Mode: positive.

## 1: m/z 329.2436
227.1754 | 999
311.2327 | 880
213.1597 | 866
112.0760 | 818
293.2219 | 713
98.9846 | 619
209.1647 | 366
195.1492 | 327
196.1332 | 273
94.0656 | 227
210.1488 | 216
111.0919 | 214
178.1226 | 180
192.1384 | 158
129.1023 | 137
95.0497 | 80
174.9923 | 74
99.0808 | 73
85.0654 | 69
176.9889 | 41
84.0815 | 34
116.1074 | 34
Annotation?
C17H33N2O4+; most likely C17H32N2O4 as [M+H]+. No structure assigned. Estimated probability 0.98. Observed at 4.6 min.
Peak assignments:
- 85.0654 = C5H9O+
- 94.0656 = C6H8N+
- 95.0497 = C6H7O+
- 99.0808 = C6H11O+
- 111.0919 = C6H11N2+
- 112.0760 = C6H10NO+
- 129.1023 = C6H13N2O+
- 178.1226 = C11H16NO+
- 195.1492 = C11H19N2O+
- 196.1332 = C11H18NO2+
- 209.1647 = C12H21N2O+
- 210.1488 = C12H20NO2+
- 213.1597 = C11H21N2O2+
- 227.1754 = C12H23N2O2+
- 293.2219 = C17H29N2O2+ (loss of 2 H2O)
- 311.2327 = C17H31N2O3+ (loss of H2O)

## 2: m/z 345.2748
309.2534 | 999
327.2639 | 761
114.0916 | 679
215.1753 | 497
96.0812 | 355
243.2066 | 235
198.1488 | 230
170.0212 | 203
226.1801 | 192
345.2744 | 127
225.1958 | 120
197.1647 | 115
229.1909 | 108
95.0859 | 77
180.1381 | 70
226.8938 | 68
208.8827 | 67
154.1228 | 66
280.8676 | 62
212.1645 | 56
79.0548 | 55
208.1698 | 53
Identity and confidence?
C18H37N2O4+; most likely C18H36N2O4 as [M+H]+. No structure assigned. Estimated probability 0.98. Observed at 4.6 min.
Peak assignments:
- 79.0548 = C6H7+
- 95.0859 = C7H11+
- 96.0812 = C6H10N+
- 114.0916 = C6H12NO+
- 154.1228 = C9H16NO+
- 180.1381 = C11H18NO+
- 197.1647 = C11H21N2O+
- 198.1488 = C11H20NO2+
- 212.1645 = C12H22NO2+
- 215.1753 = C11H23N2O2+
- 225.1958 = C13H25N2O+
- 226.1801 = C13H24NO2+
- 229.1909 = C12H25N2O2+
- 243.2066 = C13H27N2O2+
- 309.2534 = C18H33N2O2+ (loss of 2 H2O)
- 327.2639 = C18H35N2O3+ (loss of H2O)
- 345.2744 = C18H37N2O4+ (precursor)

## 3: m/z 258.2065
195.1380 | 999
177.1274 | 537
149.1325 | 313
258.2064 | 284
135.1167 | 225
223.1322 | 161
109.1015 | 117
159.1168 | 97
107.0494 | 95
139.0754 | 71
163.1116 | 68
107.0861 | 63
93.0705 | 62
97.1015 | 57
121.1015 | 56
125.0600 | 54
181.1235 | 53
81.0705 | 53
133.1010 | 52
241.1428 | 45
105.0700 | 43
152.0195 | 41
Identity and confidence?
Ion formula C14H28NO3+; adduct and structure open. Estimated probability 0.98. Observed at 4.6 min.
Peak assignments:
- 81.0705 = C6H9+
- 93.0705 = C7H9+
- 97.1015 = C7H13+
- 105.0700 = C8H9+
- 107.0494 = C7H7O+
- 107.0861 = C8H11+
- 109.1015 = C8H13+
- 121.1015 = C9H13+
- 125.0600 = C7H9O2+
- 133.1010 = C10H13+
- 135.1167 = C10H15+
- 139.0754 = C8H11O2+
- 149.1325 = C11H17+
- 159.1168 = C12H15+ (loss of C2H13NO3)
- 163.1116 = C11H15O+ (loss of C3H13NO2)
- 177.1274 = C12H17O+ (loss of C2H11NO2)
- 195.1380 = C12H19O2+ (loss of C2H9NO)
- 258.2064 = C14H28NO3+ (precursor)

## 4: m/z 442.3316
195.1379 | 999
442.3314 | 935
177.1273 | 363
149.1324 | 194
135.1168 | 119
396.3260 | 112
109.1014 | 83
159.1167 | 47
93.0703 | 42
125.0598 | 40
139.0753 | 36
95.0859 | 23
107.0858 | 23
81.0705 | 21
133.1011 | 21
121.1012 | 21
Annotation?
Ion formula probably C28H44NO3+. Estimated probability 0.87. Observed at 4.6 min.
Peak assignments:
- 93.0703 = C7H9+
- 109.1014 = C8H13+
- 125.0598 = C7H9O2+
- 135.1168 = C10H15+
- 149.1324 = C11H17+
- 159.1167 = C12H15+
- 177.1273 = C12H17O+
- 195.1379 = C12H19O2+
- 396.3260 = C27H42NO+ (loss of CH2O2)
- 442.3314 = C28H44NO3+ (precursor)

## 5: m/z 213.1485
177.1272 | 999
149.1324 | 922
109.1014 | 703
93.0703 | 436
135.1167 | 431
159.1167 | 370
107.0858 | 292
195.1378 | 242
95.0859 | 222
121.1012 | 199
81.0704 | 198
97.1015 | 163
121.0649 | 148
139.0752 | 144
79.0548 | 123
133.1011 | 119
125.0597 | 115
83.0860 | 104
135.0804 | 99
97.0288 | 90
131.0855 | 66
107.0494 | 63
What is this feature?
Ion formula C12H21O3+; adduct and structure open. Estimated probability 1.00. Observed at 4.7 min.
Peak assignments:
- 79.0548 = C6H7+
- 81.0704 = C6H9+
- 83.0860 = C6H11+
- 93.0703 = C7H9+
- 95.0859 = C7H11+
- 97.0288 = C5H5O2+
- 97.1015 = C7H13+
- 107.0494 = C7H7O+
- 107.0858 = C8H11+
- 109.1014 = C8H13+
- 121.1012 = C9H13+ (loss of C3H8O3)
- 125.0597 = C7H9O2+ (loss of C5H12O)
- 131.0855 = C10H11+ (loss of C2H10O3)
- 133.1011 = C10H13+ (loss of C2H8O3)
- 135.0804 = C9H11O+ (loss of C3H10O2)
- 135.1167 = C10H15+ (loss of C2H6O3)
- 139.0752 = C8H11O2+ (loss of C4H10O)
- 149.1324 = C11H17+ (loss of CH2O2 + H2O)
- 159.1167 = C12H15+ (loss of 3 H2O)
- 177.1272 = C12H17O+ (loss of 2 H2O)
- 195.1378 = C12H19O2+ (loss of H2O)

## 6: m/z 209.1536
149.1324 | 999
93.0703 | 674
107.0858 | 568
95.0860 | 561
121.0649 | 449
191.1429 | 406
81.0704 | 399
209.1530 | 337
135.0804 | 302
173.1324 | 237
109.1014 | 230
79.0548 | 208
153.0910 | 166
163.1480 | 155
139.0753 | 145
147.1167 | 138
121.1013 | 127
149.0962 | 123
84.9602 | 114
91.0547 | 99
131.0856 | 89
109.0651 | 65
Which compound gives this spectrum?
Ion formula C13H21O2+; adduct and structure open. Estimated probability 1.00. Observed at 4.7 min.
Peak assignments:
- 79.0548 = C6H7+
- 81.0704 = C6H9+
- 91.0547 = C7H7+
- 93.0703 = C7H9+
- 95.0860 = C7H11+
- 107.0858 = C8H11+
- 109.0651 = C7H9O+
- 109.1014 = C8H13+
- 121.0649 = C8H9O+ (loss of C5H12O)
- 121.1013 = C9H13+ (loss of C4H8O2)
- 131.0856 = C10H11+ (loss of C3H10O2)
- 135.0804 = C9H11O+ (loss of C4H10O)
- 139.0753 = C8H11O2+ (loss of C5H10)
- 147.1167 = C11H15+ (loss of C2H6O2)
- 149.0962 = C10H13O+ (loss of C3H8O)
- 149.1324 = C11H17+ (loss of C2H4O2)
- 153.0910 = C9H13O2+ (loss of C4H8)
- 163.1480 = C12H19+ (loss of CH2O2)
- 173.1324 = C13H17+ (loss of 2 H2O)
- 191.1429 = C13H19O+ (loss of H2O)
- 209.1530 = C13H21O2+ (precursor)

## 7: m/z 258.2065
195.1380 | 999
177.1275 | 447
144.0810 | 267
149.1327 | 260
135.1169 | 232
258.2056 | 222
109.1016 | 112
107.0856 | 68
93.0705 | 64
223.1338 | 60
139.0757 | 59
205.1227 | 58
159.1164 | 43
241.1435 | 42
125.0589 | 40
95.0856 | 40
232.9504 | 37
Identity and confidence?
Ion formula C14H28NO3+; adduct and structure open. Estimated probability 0.98. Observed at 4.7 min.
Peak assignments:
- 93.0705 = C7H9+
- 107.0856 = C8H11+
- 109.1016 = C8H13+
- 125.0589 = C7H9O2+
- 135.1169 = C10H15+
- 139.0757 = C8H11O2+
- 149.1327 = C11H17+
- 159.1164 = C12H15+ (loss of C2H13NO3)
- 177.1275 = C12H17O+ (loss of C2H11NO2)
- 195.1380 = C12H19O2+ (loss of C2H9NO)
- 258.2056 = C14H28NO3+ (precursor)

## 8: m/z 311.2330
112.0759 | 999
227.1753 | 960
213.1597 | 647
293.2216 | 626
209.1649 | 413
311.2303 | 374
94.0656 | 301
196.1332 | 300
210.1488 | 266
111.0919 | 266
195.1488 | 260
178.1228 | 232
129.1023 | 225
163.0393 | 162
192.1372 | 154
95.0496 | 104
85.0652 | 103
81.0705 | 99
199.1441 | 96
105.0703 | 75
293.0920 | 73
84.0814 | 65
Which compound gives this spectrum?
Ion formula C17H31N2O3+; adduct and structure open. Estimated probability 0.99. Observed at 4.7 min.
Peak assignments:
- 81.0705 = C6H9+
- 84.0814 = C5H10N+
- 85.0652 = C5H9O+
- 94.0656 = C6H8N+
- 95.0496 = C6H7O+
- 105.0703 = C8H9+
- 111.0919 = C6H11N2+
- 112.0759 = C6H10NO+
- 129.1023 = C6H13N2O+
- 163.0393 = C9H7O3+
- 178.1228 = C11H16NO+
- 195.1488 = C11H19N2O+
- 196.1332 = C11H18NO2+
- 199.1441 = C10H19N2O2+
- 209.1649 = C12H21N2O+
- 210.1488 = C12H20NO2+
- 213.1597 = C11H21N2O2+ (loss of C6H10O)
- 227.1753 = C12H23N2O2+ (loss of C5H8O)
- 293.2216 = C17H29N2O2+ (loss of H2O)
- 311.2303 = C17H31N2O3+ (precursor)

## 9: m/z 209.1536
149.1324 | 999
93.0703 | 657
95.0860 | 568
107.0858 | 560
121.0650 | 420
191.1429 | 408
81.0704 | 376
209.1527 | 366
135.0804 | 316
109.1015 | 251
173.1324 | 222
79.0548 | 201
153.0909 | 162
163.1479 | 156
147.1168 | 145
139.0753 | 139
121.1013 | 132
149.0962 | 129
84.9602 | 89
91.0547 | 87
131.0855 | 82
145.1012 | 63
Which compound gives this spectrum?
Ion formula C13H21O2+; adduct and structure open. Estimated probability 1.00. Observed at 4.8 min.
Peak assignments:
- 79.0548 = C6H7+
- 81.0704 = C6H9+
- 91.0547 = C7H7+
- 93.0703 = C7H9+
- 95.0860 = C7H11+
- 107.0858 = C8H11+
- 109.1015 = C8H13+
- 121.0650 = C8H9O+ (loss of C5H12O)
- 121.1013 = C9H13+ (loss of C4H8O2)
- 131.0855 = C10H11+ (loss of C3H10O2)
- 135.0804 = C9H11O+ (loss of C4H10O)
- 139.0753 = C8H11O2+ (loss of C5H10)
- 145.1012 = C11H13+ (loss of C2H8O2)
- 147.1168 = C11H15+ (loss of C2H6O2)
- 149.0962 = C10H13O+ (loss of C3H8O)
- 149.1324 = C11H17+ (loss of C2H4O2)
- 153.0909 = C9H13O2+ (loss of C4H8)
- 163.1479 = C12H19+ (loss of CH2O2)
- 173.1324 = C13H17+ (loss of 2 H2O)
- 191.1429 = C13H19O+ (loss of H2O)
- 209.1527 = C13H21O2+ (precursor)

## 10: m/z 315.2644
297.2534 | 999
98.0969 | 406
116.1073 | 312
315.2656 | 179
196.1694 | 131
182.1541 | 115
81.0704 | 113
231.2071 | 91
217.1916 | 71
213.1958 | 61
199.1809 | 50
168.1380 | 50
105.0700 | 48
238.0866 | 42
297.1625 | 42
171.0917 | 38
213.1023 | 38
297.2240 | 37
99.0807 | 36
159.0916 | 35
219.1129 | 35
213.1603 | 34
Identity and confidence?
C17H35N2O3+; most likely C17H34N2O3 as [M+H]+. No structure assigned. Estimated probability 0.85. Observed at 4.8 min.
Peak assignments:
- 81.0704 = C6H9+
- 98.0969 = C6H12N+
- 105.0700 = C8H9+
- 116.1073 = C6H14NO+
- 168.1380 = C10H18NO+
- 182.1541 = C11H20NO+
- 196.1694 = C12H22NO+
- 199.1809 = C11H23N2O+
- 213.1958 = C12H25N2O+
- 217.1916 = C11H25N2O2+ (loss of C6H10O)
- 231.2071 = C12H27N2O2+ (loss of C5H8O)
- 297.2534 = C17H33N2O2+ (loss of H2O)
- 315.2656 = C17H35N2O3+ (precursor)

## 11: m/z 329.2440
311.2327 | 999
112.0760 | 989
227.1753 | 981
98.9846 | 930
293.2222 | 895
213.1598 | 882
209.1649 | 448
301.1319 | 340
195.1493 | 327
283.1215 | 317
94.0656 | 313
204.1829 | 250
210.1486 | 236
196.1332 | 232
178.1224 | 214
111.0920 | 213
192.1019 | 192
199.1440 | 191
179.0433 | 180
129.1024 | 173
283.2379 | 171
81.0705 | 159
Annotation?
C17H33N2O4+; most likely C17H32N2O4 as [M+H]+. No structure assigned. Estimated probability 0.96. Observed at 4.8 min.
Peak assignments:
- 81.0705 = C6H9+
- 94.0656 = C6H8N+
- 111.0920 = C6H11N2+
- 112.0760 = C6H10NO+
- 129.1024 = C6H13N2O+
- 178.1224 = C11H16NO+
- 195.1493 = C11H19N2O+
- 196.1332 = C11H18NO2+
- 199.1440 = C10H19N2O2+
- 209.1649 = C12H21N2O+
- 210.1486 = C12H20NO2+
- 213.1598 = C11H21N2O2+
- 227.1753 = C12H23N2O2+
- 283.2379 = C16H31N2O2+ (loss of CH2O2)
- 293.2222 = C17H29N2O2+ (loss of 2 H2O)
- 311.2327 = C17H31N2O3+ (loss of H2O)

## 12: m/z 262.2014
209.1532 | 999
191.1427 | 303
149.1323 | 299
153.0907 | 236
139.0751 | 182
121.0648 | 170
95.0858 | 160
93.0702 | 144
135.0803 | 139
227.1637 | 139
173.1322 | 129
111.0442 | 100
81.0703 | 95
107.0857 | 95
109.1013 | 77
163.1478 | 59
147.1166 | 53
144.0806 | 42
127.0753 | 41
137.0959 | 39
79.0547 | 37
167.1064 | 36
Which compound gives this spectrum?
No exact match. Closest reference: FA 13:1;O2 methyl ester ([M+NH4]+ 276.2169), shifted by -14.0157 (-CH2). (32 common, 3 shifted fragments) Formula C13H24O4, [M+NH4]+. Most simply one CH2 fewer (demethylated form or lower homolog), position undetermined. The formula is firmer than the structure. Observed at 4.8 min.
Peak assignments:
- 79.0547 = C6H7+
- 81.0703 = C6H9+
- 93.0702 = C7H9+
- 95.0858 = C7H11+
- 107.0857 = C8H11+
- 109.1013 = C8H13+
- 111.0442 = C6H7O2+
- 121.0648 = C8H9O+
- 127.0753 = C7H11O2+
- 135.0803 = C9H11O+
- 137.0959 = C9H13O+
- 139.0751 = C8H11O2+
- 147.1166 = C11H15+
- 149.1323 = C11H17+
- 163.1478 = C12H19+ (loss of CH9NO4)
- 167.1064 = C10H15O2+ (loss of C3H13NO2)
- 173.1322 = C13H17+ (loss of H11NO4)
- 191.1427 = C13H19O+ (loss of H9NO3)
- 209.1532 = C13H21O2+ (loss of 2 H2O + NH3)
- 227.1637 = C13H23O3+ (loss of H2O + NH3)

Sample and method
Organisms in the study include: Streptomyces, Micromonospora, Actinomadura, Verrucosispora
Acquired on: Q Exactive
Sample metadata: extract: ethyl acetate; strain: PTE-036; method: Q Exactive, C18, positive mode; time: 7 days; medium: medium A1; material: bacterial culture crude extract
Project: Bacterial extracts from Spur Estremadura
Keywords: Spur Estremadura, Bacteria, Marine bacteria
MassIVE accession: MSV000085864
